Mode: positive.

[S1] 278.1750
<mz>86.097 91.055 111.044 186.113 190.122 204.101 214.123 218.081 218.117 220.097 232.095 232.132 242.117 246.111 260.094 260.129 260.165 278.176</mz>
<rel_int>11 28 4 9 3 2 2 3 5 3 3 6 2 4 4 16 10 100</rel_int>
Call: Ion formula C16H24NO3+; adduct and structure open. Estimated probability 0.99. Observed at 3.7 min.
Annotated peaks: 86.097 C5H12N+; 91.055 C7H7+; 111.044 C6H7O2+; 186.113 C9H16NO3+; 190.122 C12H16NO+; 214.123 C14H16NO+; 220.097 C12H14NO3+; 232.132 C14H18NO2+; 260.165 C16H22NO2+; 278.176 C16H24NO3+ precursor

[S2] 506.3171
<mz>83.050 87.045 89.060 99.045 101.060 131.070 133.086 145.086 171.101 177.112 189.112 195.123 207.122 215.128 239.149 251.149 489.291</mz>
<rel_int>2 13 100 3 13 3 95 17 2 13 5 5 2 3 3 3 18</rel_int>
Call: C21H48NO12+; most likely C21H44O12 as [M+NH4]+. No structure assigned. Estimated probability 0.99. Observed at 3.9 min.
Annotated peaks: 87.045 C4H7O2+; 89.060 C4H9O2+; 101.060 C5H9O2+; 145.086 C7H13O3+; 177.112 C8H17O4+; 189.112 C9H17O4+; 195.123 C8H19O5+; 489.291 C21H45O12+
Candidates for C21H44O12 [M+NH4]+, with the chance of each: OCCOCCOCCOCCOCCOCC(O)COCCOCCOCCOCCO (in silico), p=0.06; OCCOCCOCCOCCOCCOCCOCC(O)COCCOCCOCCO (in silico), p=0.06; none of these, p=0.88

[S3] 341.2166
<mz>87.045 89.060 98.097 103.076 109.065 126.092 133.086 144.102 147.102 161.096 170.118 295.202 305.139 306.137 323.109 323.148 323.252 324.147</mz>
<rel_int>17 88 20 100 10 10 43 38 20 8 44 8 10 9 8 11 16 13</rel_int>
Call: C15H33O8+; most likely C15H32O8 as [M+H]+. No structure assigned. Estimated probability 0.90. Observed at 3.9 min.
Annotated peaks: 87.045 C4H7O2+; 89.060 C4H9O2+; 103.076 C5H11O2+; 109.065 C7H9O+; 147.102 C7H15O3+; 161.096 C11H13O+
Candidates for C15H32O8 [M+H]+, with the chance of each: COCCOCCOCCOCCOCCOCCOCCO, p=0.39; none of these, p=0.61

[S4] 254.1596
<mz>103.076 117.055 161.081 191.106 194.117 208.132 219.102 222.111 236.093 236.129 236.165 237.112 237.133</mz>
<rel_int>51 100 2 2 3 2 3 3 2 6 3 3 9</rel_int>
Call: C10H24NO6+; most likely C10H20O6 as [M+NH4]+. No structure assigned. Likely class: Carboxylic acids and derivatives. Estimated probability 0.97. Observed at 4.0 min.
Annotated peaks: 103.076 C5H11O2+; 117.055 C5H9O3+; 237.133 C10H21O6+
Candidates for C10H20O6 [M+NH4]+, with the chance of each: 2-[2-(2-methoxyethoxy)ethoxy]ethyl 2-methoxyacetate, COCCOCCOCCOC(=O)COC, p=0.15; methyl 2-[2-[2-(2-methoxyethoxy)ethoxy]ethoxy]acetate, COCCOCCOCCOCC(=O)OC, p=0.13; COCCOCCOCCOC(=O)C(C)O (in silico), p=0.12; none of these, p=0.60

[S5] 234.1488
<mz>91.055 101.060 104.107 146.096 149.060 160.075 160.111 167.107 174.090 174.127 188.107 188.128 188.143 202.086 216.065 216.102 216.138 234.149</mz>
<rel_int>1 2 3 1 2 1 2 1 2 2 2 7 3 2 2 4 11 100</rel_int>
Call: Ion formula C14H20NO2+; adduct and structure open. Estimated probability 0.98. Observed at 4.1 min.
Annotated peaks: 91.055 C7H7+; 101.060 C5H9O2+; 104.107 C5H14NO+; 146.096 C10H12N+; 149.060 C9H9O2+; 160.075 C10H10NO+; 167.107 C10H15O2+; 188.107 C12H14NO+; 188.143 C13H18N+; 216.138 C14H18NO+; 234.149 C14H20NO2+ precursor

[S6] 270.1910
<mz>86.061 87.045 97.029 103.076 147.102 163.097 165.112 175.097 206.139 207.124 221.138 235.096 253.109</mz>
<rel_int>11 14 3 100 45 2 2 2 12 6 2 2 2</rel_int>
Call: C11H28NO6+; most likely C11H24O6 as [M+NH4]+. No structure assigned. Likely class: Organooxygen compounds. Estimated probability 0.97. Observed at 4.1 min.
Annotated peaks: 87.045 C4H7O2+; 103.076 C5H11O2+; 147.102 C7H15O3+; 206.139 C9H20NO4+
Candidates for C11H24O6 [M+NH4]+, with the chance of each: 1,1-dimethoxy-2-[2-[2-(2-methoxyethoxy)ethoxy]ethoxy]ethane, COCCOCCOCCOCC(OC)OC, p=0.33; 2,5,8,11,14-Pentaoxahexadecan-16-ol, COCCOCCOCCOCCOCCO, p=0.31; none of these, p=0.36

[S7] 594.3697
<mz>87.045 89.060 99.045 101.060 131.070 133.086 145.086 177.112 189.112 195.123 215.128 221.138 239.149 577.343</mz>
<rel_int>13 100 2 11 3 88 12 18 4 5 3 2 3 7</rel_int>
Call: C25H56NO14+; most likely C25H52O14 as [M+NH4]+. No structure assigned. Likely class: Glycerolipids. Estimated probability 0.97. Observed at 4.1 min.
Annotated peaks: 87.045 C4H7O2+; 89.060 C4H9O2+; 101.060 C5H9O2+; 145.086 C7H13O3+; 177.112 C8H17O4+; 189.112 C9H17O4+; 195.123 C8H19O5+; 577.343 C25H53O14+
Candidates for C25H52O14 [M+NH4]+, with the chance of each: OCCOCCOCCOCCOCCOCCOCC(O)COCCOCCOCCOCCOCCO (in silico), p=0.07; OCCOCCOCCOCCOCCOCCOCCOCCOCCOCCOCCOCC(O)CO (in silico), p=0.05; COC(O)COCCOCCOCCOCCOCCOCCOCCOCCOCCOCCOCCO, p=0.04; OCCOCCOCCOCCOCCOCCOCCOCC(O)COCCOCCOCCOCCO (in silico), p=0.03; none of these, p=0.81

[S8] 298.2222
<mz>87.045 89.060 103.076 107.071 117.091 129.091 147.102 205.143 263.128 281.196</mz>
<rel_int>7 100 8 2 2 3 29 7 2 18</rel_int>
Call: C13H32NO6+; most likely C13H28O6 as [M+NH4]+. No structure assigned. Likely class: Organooxygen compounds. Estimated probability 0.96. Observed at 4.1 min.
Annotated peaks: 87.045 C4H7O2+; 89.060 C4H9O2+; 103.076 C5H11O2+; 147.102 C7H15O3+; 205.143 C10H21O4+; 281.196 C13H29O6+
Candidates for C13H28O6 [M+NH4]+, with the chance of each: OCCCOCCCOCCCOCCOCCO (in silico), p=0.09; OCCCOCC(COCCCO)COCCCO, p=0.03; COCCOCCCOCCOCCOCCOC (in silico), p=0.03; OCCCOCCCOCCOCCOCCCO (in silico), p=0.03; none of these, p=0.82

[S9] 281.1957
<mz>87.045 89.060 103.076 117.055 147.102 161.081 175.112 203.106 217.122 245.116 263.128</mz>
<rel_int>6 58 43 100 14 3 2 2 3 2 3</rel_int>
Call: C13H29O6+; most likely C13H28O6 as [M+H]+. No structure assigned. Estimated probability 0.95. Observed at 4.2 min.
Annotated peaks: 87.045 C4H7O2+; 89.060 C4H9O2+; 103.076 C5H11O2+; 117.055 C5H9O3+; 147.102 C7H15O3+

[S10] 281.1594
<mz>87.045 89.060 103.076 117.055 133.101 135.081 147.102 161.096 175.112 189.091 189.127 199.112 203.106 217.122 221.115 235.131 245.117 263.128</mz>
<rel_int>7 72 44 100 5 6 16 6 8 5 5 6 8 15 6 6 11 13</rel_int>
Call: C12H25O7+; most likely C12H24O7 as [M+H]+. No structure assigned. Estimated probability 0.96. Observed at 4.3 min.
Annotated peaks: 87.045 C4H7O2+; 89.060 C4H9O2+; 103.076 C5H11O2+; 117.055 C5H9O3+; 147.102 C7H15O3+; 161.096 C11H13O+
Candidates for C12H24O7 [M+H]+, with the chance of each: COCCOCCOCCOCCOCC(=O)OC, p=0.47; COCCOCCOCCOCCOC(=O)COC, p=0.04; none of these, p=0.49

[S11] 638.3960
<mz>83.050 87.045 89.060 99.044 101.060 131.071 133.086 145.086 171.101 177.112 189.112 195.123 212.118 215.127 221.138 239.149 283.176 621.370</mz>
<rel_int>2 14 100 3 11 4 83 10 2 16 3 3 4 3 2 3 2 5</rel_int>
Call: C27H60NO15+; most likely C27H56O15 as [M+NH4]+. No structure assigned. Likely class: Glycerolipids. Estimated probability 0.96. Observed at 4.3 min.
Annotated peaks: 87.045 C4H7O2+; 89.060 C4H9O2+; 101.060 C5H9O2+; 145.086 C7H13O3+; 177.112 C8H17O4+; 621.370 C27H57O15+
Candidates for C27H56O15 [M+NH4]+, with the chance of each: OCCOCCOCCOCCOCCOCCOCCOCCOCCOCCOCCOCOCCOCCO, p=0.11; OCCOCCOCCOCCOCCOCCOCC(O)COCCOCCOCCOCCOCCOCCO (in silico), p=0.10; none of these, p=0.79

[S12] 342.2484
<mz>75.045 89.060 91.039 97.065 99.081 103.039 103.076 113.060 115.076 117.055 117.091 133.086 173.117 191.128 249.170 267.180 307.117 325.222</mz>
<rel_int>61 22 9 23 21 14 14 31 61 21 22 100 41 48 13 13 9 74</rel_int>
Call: C15H36NO7+; most likely C15H32O7 as [M+NH4]+. No structure assigned. Estimated probability 0.98. Observed at 4.3 min.
Annotated peaks: 75.045 C3H7O2+; 89.060 C4H9O2+; 91.039 C3H7O3+; 97.065 C6H9O+; 99.081 C6H11O+; 103.039 C4H7O3+; 103.076 C5H11O2+; 113.060 C6H9O2+; 115.076 C6H11O2+; 117.055 C5H9O3+; 117.091 C6H13O2+; 173.117 C9H17O3+; 249.170 C12H25O5+; 267.180 C12H27O6+; 325.222 C15H33O7+
Candidates for C15H32O7 [M+NH4]+, with the chance of each: CC(O)COCC(COCC(C)OCC(C)O)OCC(C)O, p=0.12; none of these, p=0.88

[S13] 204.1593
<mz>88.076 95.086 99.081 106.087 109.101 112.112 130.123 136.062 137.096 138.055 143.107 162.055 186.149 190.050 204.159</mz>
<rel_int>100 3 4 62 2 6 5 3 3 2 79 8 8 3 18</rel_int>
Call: Ion formula C10H22NO3+; adduct and structure open. Likely class: Fatty Acyls. Estimated probability 1.00. Observed at 4.3 min.
Annotated peaks: 88.076 C4H10NO+; 99.081 C6H11O+; 106.087 C4H12NO2+; 112.112 C7H14N+; 130.123 C7H16NO+; 143.107 C8H15O2+; 186.149 C10H20NO2+; 204.159 C10H22NO3+ precursor

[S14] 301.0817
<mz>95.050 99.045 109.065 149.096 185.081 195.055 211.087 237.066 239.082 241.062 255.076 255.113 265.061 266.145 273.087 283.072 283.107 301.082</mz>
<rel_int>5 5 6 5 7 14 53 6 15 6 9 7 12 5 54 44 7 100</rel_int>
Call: C15H13N2O5+; most likely C15H12N2O5 as [M+H]+. No structure assigned. Likely class: Harmala alkaloids. Estimated probability 0.92. Observed at 4.3 min.
Annotated peaks: 95.050 C6H7O+; 99.045 C5H7O2+; 109.065 C7H9O+; 195.055 C12H7N2O+; 211.087 C13H11N2O+; 237.066 C14H9N2O2+; 239.082 C14H11N2O2+; 241.062 C13H9N2O3+; 255.076 C14H11N2O3+; 265.061 C15H9N2O3+; 273.087 C14H13N2O4+; 283.072 C15H11N2O4+; 301.082 C15H13N2O5+ precursor
Candidates for C15H12N2O5 [M+H]+, with the chance of each: O=C(O)CC(O)c1nc(C(=O)O)cc2c1[nH]c1ccccc12 (in silico), p=0.19; O=C(O)c1cc2c([nH]c3ccccc32)c(CC(O)C(=O)O)n1 (in silico), p=0.03; none of these, p=0.78

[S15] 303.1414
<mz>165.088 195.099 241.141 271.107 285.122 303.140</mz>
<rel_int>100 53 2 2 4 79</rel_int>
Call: C12H24NaO7+; most likely C12H24O7 as [M+Na]+. No structure assigned. This ion alone may not settle the call. Estimated probability 0.92. Observed at 4.4 min.
Annotated peaks: 165.088 C8H14NaO2+; 195.099 C9H16NaO3+; 303.140 C12H24NaO7+ precursor

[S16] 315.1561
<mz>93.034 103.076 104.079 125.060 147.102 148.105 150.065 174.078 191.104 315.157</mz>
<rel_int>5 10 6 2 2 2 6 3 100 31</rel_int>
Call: C15H19N6O2+; most likely C15H18N6O2 as [M+H]+. No structure assigned. Estimated probability 0.91. Observed at 4.5 min.
Annotated peaks: 93.034 C6H5O+; 103.076 C5H11O2+; 191.104 C8H11N6+; 315.157 C15H19N6O2+ precursor
Candidates for C15H18N6O2 [M+H]+, with the chance of each: COC(=O)C1C=CC(n2cnc3c(NC4CC4)nc(N)nc32)C1 (in silico), p=0.17; none of these, p=0.83

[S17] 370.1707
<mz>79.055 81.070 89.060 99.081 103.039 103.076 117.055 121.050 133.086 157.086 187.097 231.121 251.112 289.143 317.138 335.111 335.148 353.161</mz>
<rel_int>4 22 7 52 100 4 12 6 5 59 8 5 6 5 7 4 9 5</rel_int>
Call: C14H28NO10+; most likely C14H24O10 as [M+NH4]+. No structure assigned. Likely class: Carboxylic acids and derivatives. Estimated probability 0.95. Observed at 4.6 min.
Annotated peaks: 79.055 C6H7+; 81.070 C6H9+; 89.060 C4H9O2+; 99.081 C6H11O+; 103.039 C4H7O3+; 103.076 C5H11O2+; 117.055 C5H9O3+; 121.050 C4H9O4+; 157.086 C8H13O3+; 187.097 C9H15O4+

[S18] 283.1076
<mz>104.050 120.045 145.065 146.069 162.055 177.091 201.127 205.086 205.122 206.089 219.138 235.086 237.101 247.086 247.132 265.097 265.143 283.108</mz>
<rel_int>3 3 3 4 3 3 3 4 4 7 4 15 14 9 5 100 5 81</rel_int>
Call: C16H15N2O3+; most likely C16H14N2O3 as [M+H]+. No structure assigned. Estimated probability 0.89. Observed at 4.7 min.
Annotated peaks: 205.086 C12H13O3+; 235.086 C15H11N2O+; 237.101 C15H13N2O+; 247.086 C16H11N2O+; 265.097 C16H13N2O2+; 283.108 C16H15N2O3+ precursor

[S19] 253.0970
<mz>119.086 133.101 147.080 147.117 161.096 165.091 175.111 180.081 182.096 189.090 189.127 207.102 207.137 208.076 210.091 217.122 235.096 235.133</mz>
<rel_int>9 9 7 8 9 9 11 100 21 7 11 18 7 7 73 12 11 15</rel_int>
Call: C15H13N2O2+; most likely C15H12N2O2 as [M+H]+. No structure assigned. Estimated probability 0.95. Observed at 4.8 min.
Annotated peaks: 180.081 C13H10N+; 182.096 C13H12N+; 208.076 C14H10NO+; 210.091 C14H12NO+
Candidates for C15H12N2O2 [M+H]+, with the chance of each: Oxcarbazepine, NC(=O)N1c2ccccc2CC(=O)c2ccccc21, p=0.21; Carbamazepine-10,11-epoxide, NC(=O)N1c2ccccc2C2OC2c2ccccc21, p=0.07; NC(=O)N1C2=CC3OC3C=C2C=Cc2ccccc21, p=0.05; none of these, p=0.67

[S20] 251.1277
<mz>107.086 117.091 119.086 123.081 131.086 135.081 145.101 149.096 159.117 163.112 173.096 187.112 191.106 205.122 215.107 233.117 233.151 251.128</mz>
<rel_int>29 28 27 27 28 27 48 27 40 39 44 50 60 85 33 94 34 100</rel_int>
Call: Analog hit: a known compound | CC(C(=O)O)=C1CCC2(C)CCC(=O)C(C)C2C1=O | [M+H]+ | delta -14.0157 | -CH2. Likely C14H18O4, observed as [M+H]+. The formula is firmer than the structure. Observed at 4.8 min.
Annotated peaks: 107.086 C8H11+; 119.086 C9H11+; 123.081 C8H11O+; 131.086 C10H11+; 145.101 C11H13+; 149.096 C10H13O+; 159.117 C12H15+; 163.112 C11H15O+; 173.096 C12H13O+; 187.112 C13H15O+; 191.106 C12H15O2+; 205.122 C13H17O2+; 215.107 C14H15O2+; 233.117 C14H17O3+; 251.128 C14H19O4+ precursor

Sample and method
Source given for the study: environmental samples
Instrument: Q Exactive
Preparation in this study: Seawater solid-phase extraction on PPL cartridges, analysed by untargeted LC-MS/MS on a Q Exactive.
Material: coastal sea water DOM
Extract: PPL solid-phase extraction
Study: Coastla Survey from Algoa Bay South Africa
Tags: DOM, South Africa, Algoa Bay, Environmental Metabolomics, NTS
